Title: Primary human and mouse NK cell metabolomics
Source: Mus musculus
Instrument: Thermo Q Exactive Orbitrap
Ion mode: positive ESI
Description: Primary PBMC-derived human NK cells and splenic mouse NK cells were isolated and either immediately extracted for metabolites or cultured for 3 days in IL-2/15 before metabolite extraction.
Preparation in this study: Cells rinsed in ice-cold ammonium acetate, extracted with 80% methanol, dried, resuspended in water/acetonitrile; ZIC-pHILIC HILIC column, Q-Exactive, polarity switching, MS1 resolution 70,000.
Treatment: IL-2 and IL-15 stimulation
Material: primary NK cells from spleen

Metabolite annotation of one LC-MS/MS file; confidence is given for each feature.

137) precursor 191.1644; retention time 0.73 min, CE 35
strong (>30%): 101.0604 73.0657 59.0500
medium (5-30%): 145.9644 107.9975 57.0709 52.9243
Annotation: Likely formula C10H22O3 ([M+H]+, ion C10H23O3+). Class: Organooxygen compounds.
Peaks:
- 57.0709 C4H9+ loss of C6H14O3
- 59.0500 C3H7O+ loss of C7H16O2
- 73.0657 C4H9O+ loss of C6H14O2
- 101.0604 C5H9O2+ loss of C5H14O
Ranked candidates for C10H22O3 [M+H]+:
- 1-(1-butoxypropan-2-yloxy)propan-2-ol, CCCCOCC(C)OCC(C)O: 0.07
- 3-(3-butoxypropoxy)propan-1-ol, CCCCOCCCOCCCO (in silico): 0.07
- not listed: 0.86

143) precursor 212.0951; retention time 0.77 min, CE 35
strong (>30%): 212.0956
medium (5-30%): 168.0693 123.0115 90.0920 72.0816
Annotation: Ion formula C7H18NO4S+; adduct and structure open. Class: Organic sulfonic acids and derivatives.
Peaks:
- 72.0816 C4H10N+ loss of C3H8O4S
- 90.0920 C4H12NO+ loss of C3H6O3S
- 123.0115 C3H7O3S+ loss of C4H11NO
- 168.0693 C5H14NO3S+ loss of C2H4O
- 212.0956 C7H18NO4S+ precursor
Ranked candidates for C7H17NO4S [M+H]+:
- C[N+](C)(CCO)CCCS(=O)(=O)[O-]: 0.30
- not listed: 0.70

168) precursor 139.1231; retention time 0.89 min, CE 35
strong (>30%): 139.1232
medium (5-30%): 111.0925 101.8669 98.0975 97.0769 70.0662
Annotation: Ion formula C8H15N2+; adduct and structure open.
Peaks:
- 70.0662 C4H8N+ loss of C4H7N
- 97.0769 C5H9N2+ loss of C3H6
- 98.0975 C6H12N+ loss of C2H3N
- 111.0925 C6H11N2+ loss of C2H4
- 139.1232 C8H15N2+ precursor

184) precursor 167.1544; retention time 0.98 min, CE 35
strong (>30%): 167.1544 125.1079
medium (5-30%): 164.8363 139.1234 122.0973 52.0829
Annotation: Ion formula C10H19N2+; adduct and structure open.
Peaks:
- 122.0973 C8H12N+ loss of C2H7N
- 125.1079 C7H13N2+ loss of C3H6
- 139.1234 C8H15N2+ loss of C2H4
- 167.1544 C10H19N2+ precursor

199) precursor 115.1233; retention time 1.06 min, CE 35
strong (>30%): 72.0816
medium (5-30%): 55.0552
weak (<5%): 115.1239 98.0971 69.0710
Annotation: Likely formula C6H14N2 ([M+H]+, ion C6H15N2+).
Peaks:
- 55.0552 C4H7+ loss of C2H8N2
- 69.0710 C5H9+ loss of CH6N2
- 72.0816 C4H10N+ loss of C2H5N
- 98.0971 C6H12N+ loss of NH3
- 115.1239 C6H15N2+ precursor

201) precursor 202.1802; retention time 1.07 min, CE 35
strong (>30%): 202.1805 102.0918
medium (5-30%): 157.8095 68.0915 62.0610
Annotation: Ion formula C11H24NO2+; adduct and structure open.
Peaks:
- 62.0610 C2H8NO+ loss of C9H16O
- 102.0918 C5H12NO+ loss of C6H12O
- 202.1805 C11H24NO2+ precursor
Ranked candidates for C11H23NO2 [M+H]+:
- 4-Hydroxy-1-(2-hydroxyethyl)-2,2,6,6-tetramethylpiperidine, CC1(C)CC(O)CC(C)(C)N1CCO: 0.20
- not listed: 0.80

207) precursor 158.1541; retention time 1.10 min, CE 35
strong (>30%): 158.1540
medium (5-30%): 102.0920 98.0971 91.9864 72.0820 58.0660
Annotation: Ion formula C9H20NO+; adduct and structure open.
Peaks:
- 58.0660 C3H8N+ loss of C6H12O
- 72.0820 C4H10N+ loss of C5H10O
- 98.0971 C6H12N+ loss of C3H8O
- 102.0920 C5H12NO+ loss of C4H8
- 158.1540 C9H20NO+ precursor

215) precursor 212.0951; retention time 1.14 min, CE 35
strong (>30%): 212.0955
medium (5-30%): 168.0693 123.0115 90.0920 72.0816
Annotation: Ion formula C7H18NO4S+; adduct and structure open. Class: Organic sulfonic acids and derivatives.
Peaks:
- 72.0816 C4H10N+ loss of C3H8O4S
- 90.0920 C4H12NO+ loss of C3H6O3S
- 123.0115 C3H7O3S+ loss of C4H11NO
- 168.0693 C5H14NO3S+ loss of C2H4O
- 212.0955 C7H18NO4S+ precursor
Ranked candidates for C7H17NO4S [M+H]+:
- C[N+](C)(CCO)CCCS(=O)(=O)[O-]: 0.30
- not listed: 0.70

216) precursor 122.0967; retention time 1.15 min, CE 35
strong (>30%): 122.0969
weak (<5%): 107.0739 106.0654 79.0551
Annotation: Likely formula C8H11N ([M+H]+, ion C8H12N+). Class: Pyridines and derivatives.
Peaks:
- 79.0551 C6H7+ loss of C2H5N
- 106.0654 C7H8N+ loss of CH4
- 122.0969 C8H12N+ precursor
Ranked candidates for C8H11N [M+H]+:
- 2,4,6-Trimethylpyridine, Cc1cc(C)nc(C)c1: 0.21
- 2,3,6-trimethylpyridine, Cc1ccc(C)c(C)n1: 0.04
- not listed: 0.75

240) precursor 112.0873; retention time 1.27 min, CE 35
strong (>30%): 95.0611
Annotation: Likely formula C5H9N3 ([M+H]+, ion C5H10N3+).
Peaks:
- 95.0611 C5H7N2+ loss of NH3
Ranked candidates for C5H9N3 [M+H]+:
- Histamine, NCCc1c[nH]cn1: 0.39
- Betazole, NCCc1ccn[nH]1: 0.06
- not listed: 0.55

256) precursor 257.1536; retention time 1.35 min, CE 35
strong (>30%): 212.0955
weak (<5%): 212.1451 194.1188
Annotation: No annotation.

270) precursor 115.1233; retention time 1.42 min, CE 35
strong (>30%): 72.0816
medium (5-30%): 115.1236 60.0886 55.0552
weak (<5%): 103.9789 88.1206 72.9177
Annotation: Ion formula C6H15N2+; adduct and structure open.
Peaks:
- 55.0552 C4H7+ loss of C2H8N2
- 72.0816 C4H10N+ loss of C2H5N
- 115.1236 C6H15N2+ precursor
Ranked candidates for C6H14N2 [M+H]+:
- 1-ethylpiperazine, CCN1CCNCC1: 0.11
- 1,2-diethyl-3-methyldiaziridine, CCN1C(C)N1CC: 0.03
- not listed: 0.86

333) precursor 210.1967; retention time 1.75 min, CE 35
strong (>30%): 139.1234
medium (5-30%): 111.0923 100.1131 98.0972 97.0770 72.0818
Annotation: Ion formula C12H24N3+; adduct and structure open.
Peaks:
- 72.0818 C4H10N+ loss of C8H14N2
- 97.0770 C5H9N2+ loss of C7H15N
- 98.0972 C6H12N+ loss of C6H12N2
- 100.1131 C6H14N+ loss of C6H10N2
- 111.0923 C6H11N2+ loss of C6H13N
- 139.1234 C8H15N2+ loss of C4H9N

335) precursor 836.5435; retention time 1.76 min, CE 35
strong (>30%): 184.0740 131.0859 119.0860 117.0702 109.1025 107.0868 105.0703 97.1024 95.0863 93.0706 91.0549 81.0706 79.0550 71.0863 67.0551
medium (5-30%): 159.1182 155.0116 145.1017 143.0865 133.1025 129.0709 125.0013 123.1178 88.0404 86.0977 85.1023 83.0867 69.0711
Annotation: Likely formula C46H78NO10P ([M+H]+, ion C46H79NO10P+). Class: Glycerophospholipids.
Peaks:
- 67.0551 C5H7+
- 69.0711 C5H9+
- 71.0863 C5H11+
- 79.0550 C6H7+
- 81.0706 C6H9+
- 83.0867 C6H11+
- 85.1023 C6H13+
- 86.0977 C5H12N+
- 88.0404 C3H6NO2+
- 91.0549 C7H7+
- 93.0706 C7H9+
- 95.0863 C7H11+
- 97.1024 C7H13+
- 105.0703 C8H9+
- 107.0868 C8H11+
- 109.1025 C8H13+
- 117.0702 C9H9+
- 119.0860 C9H11+
- 123.1178 C9H15+
- 125.0013 C2H6O4P+
- 129.0709 C10H9+
- 131.0859 C10H11+
- 133.1025 C10H13+
- 143.0865 C11H11+
- 145.1017 C11H13+
- 155.0116 C3H8O5P+
- 159.1182 C12H15+
- 184.0740 C5H15NO4P+

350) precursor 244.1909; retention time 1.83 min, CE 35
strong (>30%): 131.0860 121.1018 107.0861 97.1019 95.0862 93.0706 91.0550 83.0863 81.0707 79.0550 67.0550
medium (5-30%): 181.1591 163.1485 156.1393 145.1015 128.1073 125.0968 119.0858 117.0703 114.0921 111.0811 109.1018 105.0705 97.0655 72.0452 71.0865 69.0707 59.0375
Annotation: Ion formula C13H26NO3+; adduct and structure open.
Peaks:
- 67.0550 C5H7+ loss of C8H19NO3
- 69.0707 C5H9+ loss of C8H17NO3
- 71.0865 C5H11+ loss of C8H15NO3
- 72.0452 C3H6NO+ loss of C10H20O2
- 79.0550 C6H7+ loss of C7H19NO3
- 81.0707 C6H9+ loss of C7H17NO3
- 83.0863 C6H11+ loss of C7H15NO3
- 91.0550 C7H7+ loss of C6H19NO3
- 93.0706 C7H9+ loss of C6H17NO3
- 95.0862 C7H11+ loss of C6H15NO3
- 97.0655 C6H9O+ loss of C7H17NO2
- 97.1019 C7H13+ loss of C6H13NO3
- 105.0705 C8H9+ loss of C5H17NO3
- 107.0861 C8H11+ loss of C5H15NO3
- 109.1018 C8H13+ loss of C5H13NO3
- 111.0811 C7H11O+ loss of C6H15NO2
- 114.0921 C6H12NO+ loss of C7H14O2
- 117.0703 C9H9+ loss of C4H17NO3
- 119.0858 C9H11+ loss of C4H15NO3
- 121.1018 C9H13+ loss of C4H13NO3
- 125.0968 C8H13O+ loss of C5H13NO2
- 128.1073 C7H14NO+ loss of C6H12O2
- 131.0860 C10H11+ loss of C3H15NO3
- 145.1015 C11H13+ loss of C2H13NO3
- 156.1393 C9H18NO+ loss of C4H8O2
- 163.1485 C12H19+ loss of CH7NO3
- 181.1591 C12H21O+ loss of CH5NO2

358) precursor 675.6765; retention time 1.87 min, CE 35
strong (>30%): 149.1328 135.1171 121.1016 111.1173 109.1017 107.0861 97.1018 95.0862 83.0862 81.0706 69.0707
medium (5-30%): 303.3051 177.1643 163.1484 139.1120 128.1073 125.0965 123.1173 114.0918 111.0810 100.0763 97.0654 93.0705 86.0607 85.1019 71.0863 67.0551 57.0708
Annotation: Ion formula C44H87N2O2+; adduct and structure open.
Peaks:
- 57.0708 C4H9+
- 67.0551 C5H7+
- 69.0707 C5H9+
- 71.0863 C5H11+
- 81.0706 C6H9+
- 83.0862 C6H11+
- 85.1019 C6H13+
- 86.0607 C4H8NO+
- 93.0705 C7H9+
- 95.0862 C7H11+
- 97.0654 C6H9O+
- 97.1018 C7H13+
- 100.0763 C5H10NO+
- 107.0861 C8H11+
- 109.1017 C8H13+
- 111.0810 C7H11O+
- 111.1173 C8H15+
- 114.0918 C6H12NO+
- 121.1016 C9H13+
- 123.1173 C9H15+
- 125.0965 C8H13O+
- 128.1073 C7H14NO+
- 135.1171 C10H15+
- 139.1120 C9H15O+
- 149.1328 C11H17+
- 163.1484 C12H19+
- 177.1643 C13H21+

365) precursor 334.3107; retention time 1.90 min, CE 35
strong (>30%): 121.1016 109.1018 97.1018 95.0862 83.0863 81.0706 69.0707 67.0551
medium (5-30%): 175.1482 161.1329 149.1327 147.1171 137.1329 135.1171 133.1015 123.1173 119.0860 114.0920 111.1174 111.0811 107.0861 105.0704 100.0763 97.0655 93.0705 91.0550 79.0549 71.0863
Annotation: Ion formula C22H40NO+; adduct and structure open.
Peaks:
- 67.0551 C5H7+
- 69.0707 C5H9+
- 71.0863 C5H11+
- 79.0549 C6H7+
- 81.0706 C6H9+
- 83.0863 C6H11+
- 91.0550 C7H7+
- 93.0705 C7H9+
- 95.0862 C7H11+
- 97.0655 C6H9O+
- 97.1018 C7H13+
- 100.0763 C5H10NO+
- 105.0704 C8H9+
- 107.0861 C8H11+
- 109.1018 C8H13+
- 111.0811 C7H11O+
- 111.1174 C8H15+
- 114.0920 C6H12NO+
- 119.0860 C9H11+
- 121.1016 C9H13+
- 123.1173 C9H15+
- 133.1015 C10H13+
- 135.1171 C10H15+ loss of C12H25NO
- 137.1329 C10H17+ loss of C12H23NO
- 147.1171 C11H15+ loss of C11H25NO
- 149.1327 C11H17+ loss of C11H23NO
- 161.1329 C12H17+ loss of C10H23NO
- 175.1482 C13H19+ loss of C9H21NO

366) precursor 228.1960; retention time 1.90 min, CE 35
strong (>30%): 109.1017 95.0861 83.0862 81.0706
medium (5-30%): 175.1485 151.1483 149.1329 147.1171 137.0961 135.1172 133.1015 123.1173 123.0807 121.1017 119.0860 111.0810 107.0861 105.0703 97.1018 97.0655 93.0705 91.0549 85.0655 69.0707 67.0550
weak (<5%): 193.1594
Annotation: Ion formula C13H26NO2+; adduct and structure open.
Peaks:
- 67.0550 C5H7+ loss of C8H19NO2
- 69.0707 C5H9+ loss of C8H17NO2
- 81.0706 C6H9+ loss of C7H17NO2
- 83.0862 C6H11+ loss of C7H15NO2
- 85.0655 C5H9O+ loss of C8H17NO
- 91.0549 C7H7+ loss of C6H19NO2
- 93.0705 C7H9+ loss of C6H17NO2
- 95.0861 C7H11+ loss of C6H15NO2
- 97.0655 C6H9O+ loss of C7H17NO
- 97.1018 C7H13+ loss of C6H13NO2
- 105.0703 C8H9+ loss of C5H17NO2
- 107.0861 C8H11+ loss of C5H15NO2
- 109.1017 C8H13+ loss of C5H13NO2
- 111.0810 C7H11O+ loss of C6H15NO
- 119.0860 C9H11+ loss of C4H15NO2
- 121.1017 C9H13+ loss of C4H13NO2
- 123.0807 C8H11O+ loss of C5H15NO
- 123.1173 C9H15+ loss of C4H11NO2
- 133.1015 C10H13+ loss of C3H13NO2
- 135.1172 C10H15+ loss of C3H11NO2
- 147.1171 C11H15+ loss of C2H11NO2
- 149.1329 C11H17+ loss of C2H9NO2
- 151.1483 C11H19+ loss of C2H7NO2
- 175.1485 C13H19+ loss of 2 H2O + NH3
- 193.1594 C13H21O+ loss of H2O + NH3

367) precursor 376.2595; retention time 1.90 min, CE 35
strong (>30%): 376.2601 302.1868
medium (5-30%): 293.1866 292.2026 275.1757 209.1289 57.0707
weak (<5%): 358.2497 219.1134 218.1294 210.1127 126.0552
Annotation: Ion formula C21H34N3O3+; adduct and structure open.
Peaks:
- 57.0707 C4H9+
- 126.0552 C6H8NO2+
- 209.1289 C11H17N2O2+ loss of C10H17NO
- 210.1127 C11H16NO3+ loss of C10H18N2
- 218.1294 C12H16N3O+ loss of C9H18O2
- 219.1134 C12H15N2O2+ loss of C9H19NO
- 275.1757 C16H23N2O2+ loss of C5H11NO
- 292.2026 C16H26N3O2+ loss of C5H8O
- 293.1866 C16H25N2O3+ loss of C5H9N
- 302.1868 C17H24N3O2+ loss of C4H10O
- 358.2497 C21H32N3O2+ loss of H2O
- 376.2601 C21H34N3O3+ precursor

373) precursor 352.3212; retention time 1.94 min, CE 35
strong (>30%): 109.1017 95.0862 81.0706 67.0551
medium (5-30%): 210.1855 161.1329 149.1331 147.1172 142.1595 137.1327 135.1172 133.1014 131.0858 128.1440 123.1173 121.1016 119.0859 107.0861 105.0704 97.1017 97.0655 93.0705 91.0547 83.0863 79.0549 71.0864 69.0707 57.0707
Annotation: Ion formula C22H42NO2+; adduct and structure open. Class: Fatty Acyls.
Peaks:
- 57.0707 C4H9+
- 67.0551 C5H7+
- 69.0707 C5H9+
- 71.0864 C5H11+
- 79.0549 C6H7+
- 81.0706 C6H9+
- 83.0863 C6H11+
- 91.0547 C7H7+
- 93.0705 C7H9+
- 95.0862 C7H11+
- 97.0655 C6H9O+
- 97.1017 C7H13+
- 105.0704 C8H9+
- 107.0861 C8H11+
- 109.1017 C8H13+
- 119.0859 C9H11+
- 121.1016 C9H13+
- 123.1173 C9H15+
- 131.0858 C10H11+
- 133.1014 C10H13+
- 135.1172 C10H15+
- 137.1327 C10H17+
- 147.1172 C11H15+
- 149.1331 C11H17+
- 161.1329 C12H17+ loss of C10H25NO2
- 210.1855 C13H24NO+ loss of C9H18O

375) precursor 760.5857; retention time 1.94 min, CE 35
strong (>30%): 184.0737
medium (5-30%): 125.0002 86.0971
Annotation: [M+H]+ of PC 34:1, C42H82NO8P (rule-based lipid annotation).
Peaks:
- 86.0971 C5H12N+
- 125.0002 C2H6O4P+
- 184.0737 C5H15NO4P+

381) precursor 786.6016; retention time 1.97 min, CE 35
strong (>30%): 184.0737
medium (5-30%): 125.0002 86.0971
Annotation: Ion formula C44H85NO8P+; adduct and structure open. Class: Glycerophospholipids.
Peaks:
- 86.0971 C5H12N+
- 125.0002 C2H6O4P+
- 184.0737 C5H15NO4P+
